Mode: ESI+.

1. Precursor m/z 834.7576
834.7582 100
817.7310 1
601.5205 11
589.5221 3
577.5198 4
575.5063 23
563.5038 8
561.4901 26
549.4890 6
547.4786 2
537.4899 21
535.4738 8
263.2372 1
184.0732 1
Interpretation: [M+NH4]+ of TG 49:2, C52H96O6 (rule-based lipid annotation). Sum composition; the individual chains are not resolved. Elutes at 620 s.
Assigned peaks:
  263.2372 = C18H31O+
  535.4738 = C34H63O4+
  537.4899 = C34H65O4+
  549.4890 = C35H65O4+
  561.4901 = C36H65O4+
  563.5038 = C36H67O4+
  575.5063 = C37H67O4+
  577.5198 = C37H69O4+
  589.5221 = C38H69O4+
  817.7310 = C52H97O6+
  834.7582 = C52H100NO6+ precursor

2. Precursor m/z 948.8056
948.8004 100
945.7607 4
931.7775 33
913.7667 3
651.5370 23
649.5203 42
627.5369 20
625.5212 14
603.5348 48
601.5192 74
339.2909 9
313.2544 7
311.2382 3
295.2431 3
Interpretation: Level 3: TG 58:8 | C61H102O6 | [M+NH4]+. Only the total of carbons and double bonds is known. Elutes at 621 s.
Assigned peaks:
  295.2431 = C22H31+
  311.2382 = C22H31O+
  313.2544 = C22H33O+
  339.2909 = C21H39O3+
  601.5192 = C39H69O4+
  603.5348 = C39H71O4+
  625.5212 = C41H69O4+
  627.5369 = C41H71O4+
  649.5203 = C43H69O4+
  651.5370 = C43H71O4+
  913.7667 = C61H101O5+
  931.7775 = C61H103O6+
  948.8004 = C61H106NO6+ precursor

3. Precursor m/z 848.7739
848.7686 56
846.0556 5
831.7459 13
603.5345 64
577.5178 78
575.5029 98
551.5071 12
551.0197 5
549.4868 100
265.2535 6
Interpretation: triacylglycerol; TG 50:2; C53H98O6; [M+NH4]+. Elutes at 622 s.
Assigned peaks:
  265.2535 = C18H33O+
  549.4868 = C35H65O4+
  551.5071 = C35H67O4+
  575.5029 = C37H67O4+
  577.5178 = C37H69O4+
  603.5345 = C39H71O4+
  831.7459 = C53H99O6+
  848.7686 = C53H102NO6+ precursor

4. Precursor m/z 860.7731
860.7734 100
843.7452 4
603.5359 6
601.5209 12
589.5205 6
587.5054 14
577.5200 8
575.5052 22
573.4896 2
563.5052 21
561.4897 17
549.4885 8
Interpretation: Level 3: TG 51:3 | C54H98O6 | [M+NH4]+. Elutes at 623 s.
Assigned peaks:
  549.4885 = C35H65O4+
  561.4897 = C36H65O4+
  563.5052 = C36H67O4+
  573.4896 = C37H65O4+
  575.5052 = C37H67O4+
  577.5200 = C37H69O4+
  587.5054 = C38H67O4+
  589.5205 = C38H69O4+
  601.5209 = C39H69O4+
  603.5359 = C39H71O4+
  843.7452 = C54H99O6+
  860.7734 = C54H102NO6+ precursor

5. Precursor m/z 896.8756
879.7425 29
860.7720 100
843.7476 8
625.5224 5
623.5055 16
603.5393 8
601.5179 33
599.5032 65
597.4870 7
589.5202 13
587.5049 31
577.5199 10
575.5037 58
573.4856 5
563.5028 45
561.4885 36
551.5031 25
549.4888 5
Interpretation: Unknown. Elutes at 623 s.

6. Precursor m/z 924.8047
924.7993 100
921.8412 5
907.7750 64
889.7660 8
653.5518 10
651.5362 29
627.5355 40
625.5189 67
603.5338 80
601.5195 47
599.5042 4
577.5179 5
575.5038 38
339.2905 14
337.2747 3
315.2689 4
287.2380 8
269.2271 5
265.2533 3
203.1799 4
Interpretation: [M+NH4]+ of TG 56:6, C59H102O6 (rule-based lipid annotation). Elutes at 624 s.
Assigned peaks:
  203.1799 = C15H23+
  265.2533 = C18H33O+
  269.2271 = C20H29+
  287.2380 = C20H31O+
  315.2689 = C22H35O+
  337.2747 = C21H37O3+
  339.2905 = C21H39O3+
  575.5038 = C37H67O4+
  577.5179 = C37H69O4+
  599.5042 = C39H67O4+
  601.5195 = C39H69O4+
  603.5338 = C39H71O4+
  625.5189 = C41H69O4+
  627.5355 = C41H71O4+
  651.5362 = C43H71O4+
  653.5518 = C43H73O4+
  889.7660 = C59H101O5+
  907.7750 = C59H103O6+
  924.7993 = C59H106NO6+ precursor

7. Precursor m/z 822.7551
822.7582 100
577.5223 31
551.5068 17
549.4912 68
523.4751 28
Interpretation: Level 3: TG 48:1 | C51H96O6 | [M+NH4]+. Elutes at 625 s.
Assigned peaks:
  523.4751 = C33H63O4+
  549.4912 = C35H65O4+
  551.5068 = C35H67O4+
  577.5223 = C37H69O4+
  822.7582 = C51H100NO6+ precursor

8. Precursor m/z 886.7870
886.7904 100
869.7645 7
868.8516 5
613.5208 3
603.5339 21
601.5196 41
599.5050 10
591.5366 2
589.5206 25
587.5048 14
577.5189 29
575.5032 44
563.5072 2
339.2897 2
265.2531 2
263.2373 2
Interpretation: Lipid: TG 53:4 (C56H100O6, [M+NH4]+). Elutes at 625 s.
Assigned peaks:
  263.2373 = C18H31O+
  265.2531 = C18H33O+
  339.2897 = C21H39O3+
  563.5072 = C36H67O4+
  575.5032 = C37H67O4+
  577.5189 = C37H69O4+
  587.5048 = C38H67O4+
  589.5206 = C38H69O4+
  591.5366 = C38H71O4+
  599.5050 = C39H67O4+
  601.5196 = C39H69O4+
  603.5339 = C39H71O4+
  613.5208 = C40H69O4+
  869.7645 = C56H101O6+
  886.7904 = C56H104NO6+ precursor

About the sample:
Source: Mus musculus
Sample metadata: material: plasma; time: 10 months; treatment: maternal Mediterranean high-fat diet, no BPA
Data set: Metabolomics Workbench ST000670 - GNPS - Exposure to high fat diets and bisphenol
